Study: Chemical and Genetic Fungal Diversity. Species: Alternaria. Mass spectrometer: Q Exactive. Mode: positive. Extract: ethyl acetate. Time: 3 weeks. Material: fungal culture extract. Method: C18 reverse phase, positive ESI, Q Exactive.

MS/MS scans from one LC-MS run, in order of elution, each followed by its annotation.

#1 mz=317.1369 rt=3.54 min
peak 141.0544 0.444 <C7H9O3+>
peak 157.1009 0.423 <C12H13+>
peak 211.1113 0.518 <C15H15O+>
peak 239.1062 1.000 <C16H15O2+ (loss of C2H6O3)>
peak 253.1217 0.575 <C17H17O2+ (loss of CH2O2 + H2O)>
peak 257.1165 0.366 <C16H17O3+ (loss of C2H4O2)>
peak 271.1324 0.605 <C17H19O3+ (loss of CH2O2)>
peak 281.1166 0.425 <C18H17O3+ (loss of 2 H2O)>
peak 299.1271 0.821 <C18H19O4+ (loss of H2O)>
peak 317.1378 0.675 <C18H21O5+ precursor>
What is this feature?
The ion is C18H21O5+. Confidence 0.92.

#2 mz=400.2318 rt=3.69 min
peak 161.0959 0.232 <C11H13O+>
peak 175.1116 0.125 <C12H15O+>
peak 177.1271 0.168 <C12H17O+>
peak 203.1063 0.122 <C13H15O2+>
peak 214.1064 0.118 <C10H16NO4+>
peak 247.1665 0.287
peak 301.1430 0.096 <C18H21O4+ (loss of C2H13NO3)>
peak 319.1533 1.000 <C18H23O5+ (loss of C2H11NO2)>
peak 320.1565 0.126
peak 337.1639 0.395 <C18H25O6+ (loss of C2H9NO)>
What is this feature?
Ion C20H34NO7+, likely [M+NH4]+ of C20H30O7; structure open. Confidence 0.96.

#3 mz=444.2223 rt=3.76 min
peak 287.1276 0.129
peak 317.1738 0.335 <C19H25O4+>
peak 327.1596 0.219 <C20H23O4+>
peak 345.1686 1.000 <C20H25O5+ (loss of CH9NO4)>
peak 346.1723 0.144
peak 355.1527 0.242 <C21H23O5+ (loss of H11NO4)>
peak 363.1789 0.398 <C20H27O6+ (loss of CH7NO3)>
peak 373.1632 0.400 <C21H25O6+ (loss of H9NO3)>
peak 391.1738 0.562 <C21H27O7+ (loss of 2 H2O + NH3)>
peak 403.1822 0.351 <C18H29NO9+•>
Which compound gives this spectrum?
The ion is C21H34NO9+. Confidence 0.98.

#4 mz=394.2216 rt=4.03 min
peak 132.0653 0.210 <C5H10NO3+>
peak 145.1009 0.364 <C11H13+>
peak 198.1121 0.876 <C10H16NO3+>
peak 199.1477 0.283 <C15H19+>
peak 217.1582 0.451 <C15H21O+>
peak 219.1375 0.202 <C14H19O2+>
peak 227.1425 0.206 <C16H19O+>
peak 245.1531 0.794 <C16H21O2+>
peak 263.1636 0.436 <C16H23O3+>
peak 394.2209 1.000 <C21H32NO6+ precursor>
Which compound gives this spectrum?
The ion is C21H32NO6+. Confidence 1.00.

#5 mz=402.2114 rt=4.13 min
peak 161.0957 0.333 <C11H13O+>
peak 179.1063 0.352 <C11H15O2+>
peak 271.1324 0.234 <C17H19O3+>
peak 289.1427 0.221 <C17H21O4+>
peak 299.1271 0.156 <C18H19O4+>
peak 307.1532 0.145 <C17H23O5+ (loss of C2H9NO3)>
peak 317.1375 0.600 <C18H21O5+ (loss of CH11NO3)>
peak 335.1481 1.000 <C18H23O6+ (loss of CH9NO2)>
peak 336.1516 0.140
peak 385.1693 0.135
Identity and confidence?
Ion C19H32NO8+, likely [M+NH4]+ of C19H28O8; structure open. Confidence 0.95.

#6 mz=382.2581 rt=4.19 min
peak 109.1010 0.331 <C8H13+>
peak 132.0653 0.366 <C5H10NO3+>
peak 145.1009 0.354 <C11H13+>
peak 154.0495 0.483 <C7H8NO3+>
peak 159.1165 0.797 <C12H15+>
peak 173.1322 0.308 <C13H17+>
peak 215.1791 0.472 <C16H23+>
peak 233.1896 0.584 <C16H25O+>
peak 265.1908 0.316
peak 382.2581 1.000 <C21H36NO5+ precursor>
Which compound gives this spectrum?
The ion is C21H36NO5+. Confidence 0.98.

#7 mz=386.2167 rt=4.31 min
peak 161.0958 0.365 <C11H13O+>
peak 175.1113 0.194 <C12H15O+>
peak 177.1270 0.256 <C12H17O+>
peak 179.1064 0.386 <C11H15O2+>
peak 231.1351 0.150
peak 247.1665 0.178
peak 301.1427 0.217 <C18H21O4+ (loss of CH11NO3)>
peak 319.1533 1.000 <C18H23O5+ (loss of CH9NO2)>
peak 337.1638 0.354 <C18H25O6+ (loss of CH7NO)>
peak 344.1652 0.274
Which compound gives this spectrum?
Ion C19H32NO7+, likely [M+NH4]+ of C19H28O7; structure open. Confidence 0.95.

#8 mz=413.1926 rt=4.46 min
peak 147.1165 0.053 <C11H15+>
peak 159.1166 0.053 <C12H15+>
peak 177.0520 0.107 <C8H10NaO3+>
peak 189.0155 0.107 <C8H6NaO4+>
peak 233.1533 0.084 <C15H21O2+>
peak 247.1668 0.119 <C14H24NaO2+>
peak 259.1301 0.290 <C14H20NaO3+>
peak 359.1845 0.053 <C21H27O5+ (loss of CH3NaO)>
peak 377.1952 0.059 <C21H29O6+ (loss of CHNa)>
peak 413.1926 1.000 <C22H30NaO6+ precursor>
Best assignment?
Ion C22H30NaO6+, likely [M+Na]+ of C22H30O6; structure open. Confidence 0.98.

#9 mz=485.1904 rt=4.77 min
peak 84.0442 0.162 <C4H6NO+>
peak 152.1067 0.238 <C9H14NO+>
peak 197.1281 0.820 <C10H17N2O2+>
peak 223.1072 0.890 <C11H15N2O3+>
peak 245.0803 0.286 <C14H13O4+>
peak 432.1428 0.336 <C25H22NO6+ (loss of 2 H2O + NH3)>
peak 449.1696 0.687 <C25H25N2O6+ (loss of 2 H2O)>
peak 450.1537 0.718 <C25H24NO7+ (loss of H2O + NH3)>
peak 467.1801 0.531 <C25H27N2O7+ (loss of H2O)>
peak 485.1909 1.000 <C25H29N2O8+ precursor>
Which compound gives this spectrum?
The ion is C25H29N2O8+. Confidence 0.96.

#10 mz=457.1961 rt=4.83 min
peak 86.0963 0.144 <C5H12N+>
peak 175.0750 0.120 <C11H11O2+>
peak 197.1284 0.104 <C10H17N2O2+>
peak 243.0647 1.000 <C14H11O4+>
peak 244.0682 0.092
peak 260.0912 0.353 <C14H14NO4+>
peak 413.2059 0.271 <C23H29N2O5+ (loss of CO2)>
peak 421.1769 0.134
peak 439.1855 0.810 <C24H27N2O6+ (loss of H2O)>
peak 440.1890 0.136
What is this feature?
Tentative composition C24H29N2O7+. Confidence 0.78.

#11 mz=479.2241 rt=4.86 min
peak 198.1124 0.047
peak 210.0369 0.072
peak 401.1929 0.044 <C21H30NaO6+ (loss of C2H6O3)>
peak 417.2236 0.038 <C22H34NaO6+ (loss of CH2O3)>
peak 433.2178 0.076 <C22H34NaO7+ (loss of CH2O2)>
peak 438.2241 0.219 <C23H34O8+•>
peak 443.2022 0.079
peak 461.2128 0.385 <C23H34NaO8+ (loss of H2O)>
peak 462.2145 0.058
peak 479.2226 1.000 <C23H36NaO9+ precursor>
Which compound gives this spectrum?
Ion C23H36NaO9+, likely [M+Na]+ of C23H36O9; structure open. Confidence 0.91.

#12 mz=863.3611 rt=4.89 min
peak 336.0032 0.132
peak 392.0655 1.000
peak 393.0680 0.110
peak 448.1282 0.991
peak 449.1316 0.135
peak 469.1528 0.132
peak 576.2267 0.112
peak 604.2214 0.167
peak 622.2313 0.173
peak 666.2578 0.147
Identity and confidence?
Unknown.

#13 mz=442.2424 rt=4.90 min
peak 95.0853 0.229 <C7H11+>
peak 145.1009 0.266 <C11H13+>
peak 173.1321 0.300 <C13H17+>
peak 283.1685 0.209 <C19H23O2+>
peak 311.1638 0.363 <C20H23O3+>
peak 329.1738 0.654 <C20H25O4+>
peak 339.1580 0.392 <C21H23O4+>
peak 357.1686 1.000 <C21H25O5+ (loss of CH11NO3)>
peak 375.1791 0.698 <C21H27O6+ (loss of CH9NO2)>
peak 425.2669 0.208
Best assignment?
Ion C22H36NO8+, likely [M+NH4]+ of C22H32O8; structure open. Confidence 0.94.
Chance of each structure for C22H32O8 [M+NH4]+: Phoxalone, COC1C(O)C(O)C2OC1(O)CCC(=O)OC(c1ccccc1)C(O)C(C)CC2C (20%) | other (80%)

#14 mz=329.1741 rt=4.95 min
peak 95.0853 0.223 <C7H11+>
peak 109.1010 0.254 <C8H13+>
peak 119.0853 0.203 <C9H11+>
peak 145.1009 0.335 <C11H13+>
peak 173.1321 0.917 <C13H17+>
peak 189.1635 0.212 <C14H21+>
peak 283.1684 0.332 <C19H23O2+ (loss of CH2O2)>
peak 311.1629 0.323 <C20H23O3+ (loss of H2O)>
peak 311.1994 0.269
peak 329.1731 1.000 <C20H25O4+ precursor>
Identity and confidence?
The ion is C20H25O4+. Confidence 0.99. Possibly an in-source product of 13.

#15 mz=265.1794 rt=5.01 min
peak 95.0854 0.296 <C7H11+>
peak 119.0853 0.298 <C9H11+>
peak 145.1009 0.316 <C11H13+>
peak 159.1165 1.000 <C12H15+>
peak 173.1322 0.453 <C13H17+ (loss of C3H8O3)>
peak 201.1634 0.311 <C15H21+ (loss of CH2O2 + H2O)>
peak 211.1477 0.167 <C16H19+ (loss of 3 H2O)>
peak 219.1740 0.374 <C15H23O+ (loss of CH2O2)>
peak 229.1582 0.531 <C16H21O+ (loss of 2 H2O)>
peak 247.1688 0.755 <C16H23O2+ (loss of H2O)>
Annotation?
Level 3: related to the [M+H]+ ion of Damsin, C=C1C(=O)OC2C1CCC(C)C1CCC(=O)C12C, with +CH4 (+16.0313 Da). Ion C16H25O3+, neutral C16H24O3. Treat the relationship as a lead only.

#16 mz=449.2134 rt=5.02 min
peak 336.0028 0.058
peak 355.1868 0.046 <C20H28NaO4+ (loss of C2H6O4)>
peak 371.1817 0.037
peak 392.0654 0.156
peak 393.0684 0.221
peak 399.1765 0.203
peak 417.1872 1.000 <C21H30NaO7+ (loss of CH4O)>
peak 418.1906 0.141
peak 431.2024 0.048 <C22H32NaO7+ (loss of H2O)>
peak 449.2134 0.311 <C22H34NaO8+ precursor>
Annotation?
Ion C22H34NaO8+, likely [M+Na]+ of C22H34O8; structure open. Confidence 0.99.

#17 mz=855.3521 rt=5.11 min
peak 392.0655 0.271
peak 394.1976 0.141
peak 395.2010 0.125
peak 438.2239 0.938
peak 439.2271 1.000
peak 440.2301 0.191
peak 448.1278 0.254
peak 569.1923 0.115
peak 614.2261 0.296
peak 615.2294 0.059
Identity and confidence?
No confident match or formula.

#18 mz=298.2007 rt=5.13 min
peak 119.0854 0.181 <C9H11+>
peak 139.0752 0.312
peak 153.0907 0.258
peak 165.0908 0.247
peak 175.1478 0.488 <C13H19+>
peak 217.1583 0.353 <C15H21O+ (loss of CH7NO3)>
peak 235.1689 1.000 <C15H23O2+ (loss of CH5NO2)>
peak 245.1532 0.971 <C16H21O2+ (loss of 2 H2O + NH3)>
peak 263.1637 0.875 <C16H23O3+ (loss of H2O + NH3)>
peak 281.1742 0.954 <C16H25O4+ (loss of NH3)>
Identity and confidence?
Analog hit: Ambrosic acid | C=C(C(=O)O)C1CC2(C)C(=O)CCC23OC1CC3C | [M+NH4]+ | delta +16.0313 | +CH4. Likely C16H24O4, observed as [M+NH4]+. The formula is firmer than the structure.

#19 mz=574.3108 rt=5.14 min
peak 178.1223 0.135 <C11H16NO+>
peak 206.1172 0.772 <C12H16NO2+>
peak 208.1328 0.171 <C12H18NO2+>
peak 224.1276 0.226 <C12H18NO3+>
peak 246.1119 0.135 <C14H16NO3+>
peak 262.1432 0.157 <C15H20NO3+>
peak 290.1380 0.147 <C16H20NO4+>
peak 359.1955 0.272 <C20H27N2O4+>
peak 403.2216 1.000 <C22H31N2O5+>
peak 574.3113 0.382 <C30H44N3O8+ precursor>
What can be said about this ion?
Ion C30H44N3O8+; neutral C30H43N3O8, RDBE 11; structure open.

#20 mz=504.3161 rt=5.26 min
peak 81.0698 0.285 <C6H9+>
peak 93.0698 0.227 <C7H9+>
peak 95.0490 1.000 <C6H7O+>
peak 109.0646 0.264 <C7H9O+>
peak 133.1010 0.324 <C10H13+>
peak 147.1166 0.254 <C11H15+>
peak 165.0544 0.232 <C9H9O3+>
peak 187.1478 0.229 <C14H19+>
peak 189.1635 0.442 <C14H21+>
peak 377.2318 0.295 <C22H33O5+>
Best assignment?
Ion C25H46NO9+, likely [M+NH4]+ of C25H42O9; structure open. This ion alone may not settle the call. Confidence 0.91.

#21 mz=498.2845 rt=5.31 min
peak 95.0854 0.263 <C7H11+>
peak 123.0438 0.217 <C7H7O2+>
peak 147.1166 0.304 <C11H15+>
peak 156.1017 0.567 <C8H14NO2+>
peak 159.1166 0.272 <C12H15+>
peak 185.1322 0.416 <C14H17+>
peak 260.1643 0.393 <C16H22NO2+>
peak 340.2262 1.000 <C22H30NO2+>
peak 358.2369 0.278 <C22H32NO3+>
peak 498.2877 0.466 <C29H40NO6+ precursor>
Identity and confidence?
The ion is C29H40NO6+. Confidence 0.98.

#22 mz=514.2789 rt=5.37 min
peak 145.1009 0.630 <C11H13+>
peak 156.1017 0.918 <C8H14NO2+>
peak 161.0594 0.509 <C10H9O2+>
peak 179.0700 0.403 <C10H11O3+>
peak 260.1639 0.427 <C16H22NO2+>
peak 298.1795 1.000 <C19H24NO2+>
peak 338.2107 0.533 <C22H28NO2+>
peak 478.2579 0.395 <C29H36NO5+ (loss of 2 H2O)>
peak 496.2700 0.556 <C29H38NO6+ (loss of H2O)>
peak 514.2802 0.715 <C29H40NO7+ precursor>
Identity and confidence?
The ion is C29H40NO7+. Confidence 0.98.

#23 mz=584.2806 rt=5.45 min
peak 198.1119 0.044 <C10H16NO3+>
peak 362.1168 0.234
peak 508.2658 0.044 <C28H39NNaO6+ (loss of C2H4O3)>
peak 524.2604 0.208 <C28H39NNaO7+ (loss of C2H4O2)>
peak 525.2647 0.036
peak 534.2454 0.073
peak 552.2559 1.000 <C29H39NNaO8+ (loss of CH4O)>
peak 553.2591 0.181
peak 566.2699 0.059 <C30H41NNaO8+ (loss of H2O)>
peak 584.2819 0.697 <C30H43NNaO9+ precursor>
Annotation?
Ion C30H43NNaO9+, likely [M+Na]+ of C30H43NO9; structure open. Confidence 0.97.

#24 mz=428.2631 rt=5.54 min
peak 115.0388 0.387 <C5H7O3+>
peak 119.0853 0.391 <C9H11+>
peak 159.1165 0.325 <C12H15+>
peak 221.1532 0.831 <C14H21O2+>
peak 229.1583 0.810 <C16H21O+>
peak 247.1689 0.374 <C16H23O2+>
peak 343.1893 0.491 <C21H27O4+ (loss of CH11NO3)>
peak 361.2002 1.000 <C21H29O5+ (loss of CH9NO2)>
peak 379.2105 0.755 <C21H31O6+ (loss of CH7NO)>
peak 410.1928 0.647
What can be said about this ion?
The ion is C22H38NO7+. Confidence 0.96.

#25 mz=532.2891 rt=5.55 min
peak 145.1009 0.828 <C11H13+>
peak 156.1017 1.000 <C8H14NO2+>
peak 159.1165 0.553 <C12H15+>
peak 168.1017 0.565 <C9H14NO2+>
peak 187.1478 0.515 <C14H19+>
peak 189.1270 0.532 <C13H17O+>
peak 329.2101 0.863 <C21H29O3+>
peak 338.2107 0.600 <C22H28NO2+>
peak 400.2485 0.584 <C24H34NO4+>
peak 496.2704 0.541
What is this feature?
Level 4: C29H42NO8+.

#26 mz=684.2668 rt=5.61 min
peak 316.2839 0.367
peak 336.1562 0.750 <C13H23FN3O6+>
peak 394.0442 0.611 <C16H11FN2O9+•>
peak 425.1274 0.556 <C23H20FNO6+•>
peak 469.1537 0.983 <C25H24FNO7+•>
peak 549.2200 0.272
peak 576.2276 0.368 <C26H34N5O10+>
peak 604.2218 1.000
peak 622.2314 0.713
peak 666.2578 0.901 <C33H37FN5O9+ (loss of H2O)>
Identity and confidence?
Ion C33H39FN5O10+; neutral C33H38FN5O10, RDBE 17; structure open.

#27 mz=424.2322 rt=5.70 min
peak 81.0698 0.357 <C6H9+>
peak 85.0283 0.345 <C4H5O2+>
peak 95.0854 0.462 <C7H11+>
peak 119.0854 0.316 <C9H11+>
peak 145.1009 0.281 <C11H13+>
peak 173.1322 0.371 <C13H17+>
peak 329.1739 0.565 <C20H25O4+ (loss of C2H9NO3)>
peak 357.1688 1.000 <C21H25O5+ (loss of CH9NO2)>
peak 375.1791 0.269 <C21H27O6+ (loss of CH7NO)>
peak 383.2183 0.369
Identity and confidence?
Ion C22H34NO7+, likely [M+NH4]+ of C22H30O7; structure open. Confidence 0.96.

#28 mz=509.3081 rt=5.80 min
peak 69.0699 0.703 <C5H9+>
peak 81.0697 0.465 <C6H9+>
peak 93.0698 0.490 <C7H9+>
peak 95.0854 1.000 <C7H11+>
peak 119.0854 0.407 <C9H11+>
peak 121.0646 0.395 <C8H9O+>
peak 123.1165 0.383 <C9H15+>
peak 147.1165 0.503 <C11H15+>
peak 159.1166 0.538 <C12H15+>
peak 473.2893 0.375 <C28H41O6+ (loss of 2 H2O)>
Which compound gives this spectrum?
The ion is C28H45O8+. Confidence 1.00.

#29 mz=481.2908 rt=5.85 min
peak 57.0337 0.018 <C3H5O+>
peak 81.0698 0.023 <C6H9+>
peak 123.1165 0.018 <C9H15+>
peak 184.0966 0.022
peak 436.2114 0.027
peak 437.2118 0.021
peak 441.2341 0.031
peak 463.2812 0.213 <C28H40NaO4+ (loss of H2O)>
peak 464.2872 0.038
peak 481.2924 1.000 <C28H42NaO5+ precursor>
Annotation?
The ion is C28H42NaO5+. This ion alone may not settle the call. Confidence 0.91.

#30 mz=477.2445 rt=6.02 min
peak 69.0698 0.032
peak 95.0853 0.035
peak 306.2783 0.901
peak 383.2193 0.047 <C22H32NaO4+ (loss of C2H6O4)>
peak 399.2132 0.036
peak 427.2079 0.140
peak 445.2183 1.000 <C23H34NaO7+ (loss of CH4O)>
peak 446.2218 0.142
peak 459.2323 0.053
peak 477.2442 0.502 <C24H38NaO8+ precursor>
Identity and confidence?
Ion C24H38NaO8+, likely [M+Na]+ of C24H38O8; structure open. Confidence 0.98.

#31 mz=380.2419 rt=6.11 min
peak 69.0698 0.466 <C5H9+>
peak 81.0697 0.543 <C6H9+>
peak 95.0854 0.388 <C7H11+>
peak 107.0853 0.414 <C8H11+>
peak 109.1010 0.514 <C8H13+>
peak 119.0853 0.334 <C9H11+>
peak 217.1582 0.506 <C15H21O+>
peak 345.2049 0.422 <C21H29O4+ (loss of H2O + NH3)>
peak 359.1709 0.758
peak 363.2155 1.000 <C21H31O5+ (loss of NH3)>
What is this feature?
The ion is C21H34NO5+. Confidence 0.90.

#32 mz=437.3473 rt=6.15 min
peak 70.0650 0.152 <C4H8N+>
peak 95.0853 0.048 <C7H11+>
peak 112.0867 0.079 <C5H10N3+>
peak 115.0863 0.072 <C5H11N2O+>
peak 116.0703 0.132 <C5H10NO2+>
peak 158.0920 0.269 <C6H12N3O2+>
peak 175.1186 0.162 <C6H15N4O2+>
peak 378.2989 0.071 <C23H40NO3+ (loss of CH5N3)>
peak 420.3204 0.071 <C24H42N3O3+ (loss of NH3)>
peak 437.3472 1.000 <C24H45N4O3+ precursor>
Annotation?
Ion C24H45N4O3+, likely [M+H]+ of C24H44N4O3; structure open. Confidence 0.97.

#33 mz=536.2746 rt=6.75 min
peak 135.0827 0.042
peak 212.0445 0.062 <C8H12ClNNaO2+>
peak 329.2090 0.034 <C19H30NaO3+>
peak 347.2184 0.273 <C19H32NaO4+>
peak 482.2907 0.042
peak 495.2794 0.060
peak 498.2815 0.045
peak 500.2979 0.585 <C27H43NNaO6+ (loss of HCl)>
peak 501.3013 0.086
peak 536.2741 1.000 <C27H44ClNNaO6+ precursor>
What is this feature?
Ion C27H44ClNNaO6+, likely [M+Na]+ of C27H44ClNO6; structure open. Confidence 0.95.

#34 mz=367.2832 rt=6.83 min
peak 69.0699 0.246 <C5H9+>
peak 81.0698 0.248 <C6H9+>
peak 85.0647 0.201 <C5H9O+>
peak 95.0854 1.000 <C7H11+>
peak 109.1010 0.258 <C8H13+>
peak 121.1010 0.194
peak 135.1166 0.265 <C10H15+>
peak 141.0908 0.457 <C8H13O2+>
peak 191.1792 0.356
peak 209.1896 0.195
Which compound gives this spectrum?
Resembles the [M+H]+ spectrum of FA 18:2;O (m/z 297.2424); the precursor differs by +C4H6O. That gives C22H38O4 ([M+H]+). The link is tentative.

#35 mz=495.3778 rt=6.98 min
peak 60.0446 1.000 <C2H6NO+>
peak 81.0698 0.121 <C6H9+>
peak 95.0854 0.111 <C7H11+>
peak 198.1123 0.149 <C10H16NO3+>
peak 280.2631 0.180 <C18H34NO+>
peak 298.2736 0.215 <C18H36NO2+>
peak 307.2261 0.139 <C19H31O3+>
peak 340.2841 0.101 <C20H38NO3+>
peak 455.2859 0.107
peak 495.3779 0.707 <C28H51N2O5+ precursor>
Best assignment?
Ion C28H51N2O5+, likely [M+H]+ of C28H50N2O5; structure open. Confidence 0.75.

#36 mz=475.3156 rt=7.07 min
peak 154.0495 0.041 <C7H8NO3+>
peak 156.1017 0.024 <C8H14NO2+>
peak 168.1015 0.113 <C9H14NO2+>
peak 194.1172 0.037 <C11H16NO2+>
peak 198.1121 0.089 <C10H16NO3+>
peak 278.2110 0.030 <C17H28NO2+>
peak 306.1693 0.023 <C17H24NO4+>
peak 362.2317 0.288 <C21H32NO4+>
peak 363.2345 0.043
peak 475.3155 1.000 <C27H43N2O5+ precursor>
What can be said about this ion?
Ion C27H43N2O5+, likely [M+H]+ of C27H42N2O5; structure open. Confidence 0.92.

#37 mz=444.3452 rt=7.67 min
peak 57.0701 0.211 <C4H9+>
peak 69.0698 1.000 <C5H9+>
peak 83.0854 0.335 <C6H11+>
peak 125.1322 0.216 <C9H17+>
peak 133.1009 0.298 <C10H13+>
peak 285.1842 0.617 <C19H25O2+>
peak 391.2988 0.151 <C28H39O+ (loss of 2 H2O + NH3)>
peak 409.3092 0.938 <C28H41O2+ (loss of H2O + NH3)>
peak 410.3127 0.172
peak 427.3201 0.275 <C28H43O3+ (loss of NH3)>
Which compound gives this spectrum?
Ion C28H46NO3+, likely [M+NH4]+ of C28H42O3; structure open. Confidence 0.98.
Chance of each structure for C28H42O3 [M+NH4]+: (14alpha,22e)-14-hydroxyergosta-7,22-diene-3,6-dione, CC(C)C(C)C=CC(C)C1CCC2(O)C3=CC(=O)C4CC(=O)CCC4(C)C3CCC12C (10%) | other (90%)

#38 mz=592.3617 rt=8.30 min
peak 81.0697 0.133 <C6H9+>
peak 86.0962 0.236 <C5H12N+>
peak 119.0853 0.179 <C9H11+>
peak 133.1010 0.131 <C10H13+>
peak 175.1478 1.000 <C13H19+>
peak 193.1584 0.308 <C13H21O+>
peak 382.2002 0.483 <C23H28NO4+>
peak 398.1948 0.209 <C23H28NO5+>
peak 400.2108 0.434 <C23H30NO5+>
peak 592.3616 0.605 <C36H50NO6+ precursor>
Which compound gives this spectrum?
Tentative composition C36H50NO6+. Confidence 0.61.
